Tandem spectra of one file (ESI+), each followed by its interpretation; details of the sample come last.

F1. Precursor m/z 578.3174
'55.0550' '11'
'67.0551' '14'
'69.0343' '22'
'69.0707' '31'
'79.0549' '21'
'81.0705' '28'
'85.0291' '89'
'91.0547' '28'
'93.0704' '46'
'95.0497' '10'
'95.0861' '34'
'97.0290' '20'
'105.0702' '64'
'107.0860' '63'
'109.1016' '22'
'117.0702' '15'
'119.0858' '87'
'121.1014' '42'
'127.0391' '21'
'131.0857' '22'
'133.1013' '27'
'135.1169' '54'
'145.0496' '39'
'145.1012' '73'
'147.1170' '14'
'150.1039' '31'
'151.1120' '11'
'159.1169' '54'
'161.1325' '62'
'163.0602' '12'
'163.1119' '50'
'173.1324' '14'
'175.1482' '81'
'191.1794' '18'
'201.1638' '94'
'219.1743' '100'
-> Ion C27H48NO12+, likely [M+NH4]+ of C27H44O12; structure open. Collision energy 27.5.
Peak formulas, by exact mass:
- 219.1743: C15H23O+
- 201.1638: C15H21+
- 191.1794: C14H23+
- 175.1482: C13H19+
- 173.1324: C13H17+
- 163.1119: C11H15O+
- 163.0602: C6H11O5+
- 161.1325: C12H17+
- 159.1169: C12H15+
- 151.1120: C10H15O+
- 150.1039: C10H14O+•
- 147.1170: C11H15+
- 145.1012: C11H13+
- 145.0496: C6H9O4+
- 135.1169: C10H15+
- 133.1013: C10H13+
- 131.0857: C10H11+
- 127.0391: C6H7O3+
- 121.1014: C9H13+
- 119.0858: C9H11+
- 117.0702: C9H9+
- 109.1016: C8H13+
- 107.0860: C8H11+
- 105.0702: C8H9+
- 97.0290: C5H5O2+
- 95.0861: C7H11+
- 95.0497: C6H7O+
- 93.0704: C7H9+
- 91.0547: C7H7+
- 85.0291: C4H5O2+
- 81.0705: C6H9+
- 79.0549: C6H7+
- 69.0707: C5H9+
- 69.0343: C4H5O+
- 67.0551: C5H7+
- 55.0550: C4H7+

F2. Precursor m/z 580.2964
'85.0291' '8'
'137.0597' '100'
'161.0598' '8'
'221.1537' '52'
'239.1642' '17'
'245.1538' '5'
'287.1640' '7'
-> Ion C26H46NO13+, likely [M+NH4]+ of C26H42O13; structure open. Collision energy 27.5.
Peak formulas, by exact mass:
- 287.1640: C18H23O3+
- 245.1538: C16H21O2+
- 239.1642: C14H23O3+
- 221.1537: C14H21O2+
- 161.0598: C10H9O2+
- 137.0597: C8H9O2+
- 85.0291: C4H5O2+

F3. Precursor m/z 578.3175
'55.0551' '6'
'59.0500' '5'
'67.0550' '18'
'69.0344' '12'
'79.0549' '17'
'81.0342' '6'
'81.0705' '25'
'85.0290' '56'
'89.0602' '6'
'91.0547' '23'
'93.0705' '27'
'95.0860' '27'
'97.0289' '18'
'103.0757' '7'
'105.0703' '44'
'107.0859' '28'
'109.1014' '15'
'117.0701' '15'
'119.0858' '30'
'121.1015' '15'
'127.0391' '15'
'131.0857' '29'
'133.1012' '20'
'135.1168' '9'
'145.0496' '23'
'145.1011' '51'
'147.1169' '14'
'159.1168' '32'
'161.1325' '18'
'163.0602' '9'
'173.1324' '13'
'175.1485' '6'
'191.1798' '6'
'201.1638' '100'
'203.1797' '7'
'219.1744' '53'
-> Ion C27H48NO12+, likely [M+NH4]+ of C27H44O12; structure open. Collision energy 27.5.
Peak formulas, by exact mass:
- 219.1744: C15H23O+
- 203.1797: C15H23+
- 201.1638: C15H21+
- 191.1798: C14H23+
- 175.1485: C13H19+
- 173.1324: C13H17+
- 163.0602: C6H11O5+
- 161.1325: C12H17+
- 159.1168: C12H15+
- 147.1169: C11H15+
- 145.1011: C11H13+
- 145.0496: C6H9O4+
- 135.1168: C10H15+
- 133.1012: C10H13+
- 131.0857: C10H11+
- 127.0391: C6H7O3+
- 121.1015: C9H13+
- 119.0858: C9H11+
- 117.0701: C9H9+
- 109.1014: C8H13+
- 107.0859: C8H11+
- 105.0703: C8H9+
- 103.0757: C5H11O2+
- 97.0289: C5H5O2+
- 95.0860: C7H11+
- 93.0705: C7H9+
- 91.0547: C7H7+
- 89.0602: C4H9O2+
- 85.0290: C4H5O2+
- 81.0705: C6H9+
- 81.0342: C5H5O+
- 79.0549: C6H7+
- 69.0344: C4H5O+
- 67.0550: C5H7+
- 59.0500: C3H7O+
- 55.0551: C4H7+

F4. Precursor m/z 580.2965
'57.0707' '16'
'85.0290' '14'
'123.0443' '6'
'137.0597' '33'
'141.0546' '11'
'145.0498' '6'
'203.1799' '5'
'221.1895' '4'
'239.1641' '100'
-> Ion C26H46NO13+, likely [M+NH4]+ of C26H42O13; structure open. Collision energy 27.5.
Peak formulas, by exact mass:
- 239.1641: C14H23O3+
- 221.1895: C15H25O+
- 203.1799: C15H23+
- 145.0498: C6H9O4+
- 141.0546: C7H9O3+
- 137.0597: C8H9O2+
- 123.0443: C7H7O2+
- 85.0290: C4H5O2+
- 57.0707: C4H9+
Structure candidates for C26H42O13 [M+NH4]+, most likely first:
- 42% CCCCCCCc1cc(OC2OC(CO)C(O)C(O)C2O)cc(OC)c1OC1OC(CO)C(O)C(O)C1O
- 58% none of these

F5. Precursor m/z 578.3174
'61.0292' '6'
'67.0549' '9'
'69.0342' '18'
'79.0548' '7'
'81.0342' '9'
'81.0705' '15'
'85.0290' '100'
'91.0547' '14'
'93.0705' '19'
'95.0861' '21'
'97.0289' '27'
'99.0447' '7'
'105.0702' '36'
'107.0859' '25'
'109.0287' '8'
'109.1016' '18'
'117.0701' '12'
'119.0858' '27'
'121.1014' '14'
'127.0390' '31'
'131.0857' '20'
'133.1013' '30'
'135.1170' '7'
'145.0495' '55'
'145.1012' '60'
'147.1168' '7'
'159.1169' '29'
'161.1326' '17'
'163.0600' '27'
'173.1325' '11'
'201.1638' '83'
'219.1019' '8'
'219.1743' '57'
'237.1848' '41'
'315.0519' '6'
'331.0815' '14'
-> Ion C27H48NO12+, likely [M+NH4]+ of C27H44O12; structure open. Collision energy 27.5.
Peak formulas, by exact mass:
- 237.1848: C15H25O2+
- 219.1743: C15H23O+
- 219.1019: C13H15O3+
- 201.1638: C15H21+
- 173.1325: C13H17+
- 163.0600: C6H11O5+
- 161.1326: C12H17+
- 159.1169: C12H15+
- 147.1168: C11H15+
- 145.1012: C11H13+
- 145.0495: C6H9O4+
- 135.1170: C10H15+
- 133.1013: C10H13+
- 131.0857: C10H11+
- 127.0390: C6H7O3+
- 121.1014: C9H13+
- 119.0858: C9H11+
- 117.0701: C9H9+
- 109.1016: C8H13+
- 109.0287: C6H5O2+
- 107.0859: C8H11+
- 105.0702: C8H9+
- 99.0447: C5H7O2+
- 97.0289: C5H5O2+
- 95.0861: C7H11+
- 93.0705: C7H9+
- 91.0547: C7H7+
- 85.0290: C4H5O2+
- 81.0705: C6H9+
- 81.0342: C5H5O+
- 79.0548: C6H7+
- 69.0342: C4H5O+
- 67.0549: C5H7+
- 61.0292: C2H5O2+

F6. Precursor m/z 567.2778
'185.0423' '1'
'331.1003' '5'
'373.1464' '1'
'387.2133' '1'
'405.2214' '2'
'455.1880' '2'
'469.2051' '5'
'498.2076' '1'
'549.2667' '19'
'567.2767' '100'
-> Ion C27H44NaO11+, likely [M+Na]+ of C27H44O11; structure open. Collision energy 27.5.
Peak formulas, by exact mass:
- 567.2767: C27H44NaO11+ precursor
- 549.2667: C27H42NaO10+ loss of H2O
- 469.2051: C21H34NaO10+ loss of C6H10O
- 455.1880: C20H32NaO10+
- 387.2133: C21H32NaO5+
- 373.1464: C15H26NaO9+
- 331.1003: C12H20NaO9+
- 185.0423: C6H10NaO5+

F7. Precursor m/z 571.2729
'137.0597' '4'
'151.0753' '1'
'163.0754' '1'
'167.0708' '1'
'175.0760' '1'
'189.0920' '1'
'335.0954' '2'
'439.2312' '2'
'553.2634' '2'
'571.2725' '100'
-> Ion C26H44NaO12+, likely [M+Na]+ of C26H44O12; structure open. Collision energy 27.5.
Peak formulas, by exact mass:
- 571.2725: C26H44NaO12+ precursor
- 553.2634: C26H42NaO11+ loss of H2O
- 439.2312: C21H36NaO8+
- 335.0954: C11H20NaO10+
- 189.0920: C12H13O2+
- 175.0760: C11H11O2+
- 167.0708: C9H11O3+
- 163.0754: C10H11O2+
- 151.0753: C9H11O2+
- 137.0597: C8H9O2+

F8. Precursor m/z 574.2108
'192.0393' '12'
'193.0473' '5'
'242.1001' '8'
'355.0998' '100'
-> Unknown. Collision energy 27.5.

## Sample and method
Source given for the study: Ardisia japonica
MS platform: Q Exactive
Title: Reference metabolome of Ardisia japonica, several tissues, redundant spectra removed
